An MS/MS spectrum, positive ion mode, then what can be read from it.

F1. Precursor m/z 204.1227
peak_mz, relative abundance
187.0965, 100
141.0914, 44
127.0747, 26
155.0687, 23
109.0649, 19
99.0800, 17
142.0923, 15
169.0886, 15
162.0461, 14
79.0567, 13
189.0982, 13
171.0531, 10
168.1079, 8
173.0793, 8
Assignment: The ion is C9H18NO4+. Observed at 2.6 min.
Peaks: 187.0965: C9H15O4+; 173.0793: C8H13O4+; 155.0687: C8H11O3+; 141.0914: C8H13O2+; 127.0747: C7H11O2+; 109.0649: C7H9O+; 99.0800: C6H11O+

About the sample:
Sample origin: Citrus medica
Acquired on: maXis 4G
Sample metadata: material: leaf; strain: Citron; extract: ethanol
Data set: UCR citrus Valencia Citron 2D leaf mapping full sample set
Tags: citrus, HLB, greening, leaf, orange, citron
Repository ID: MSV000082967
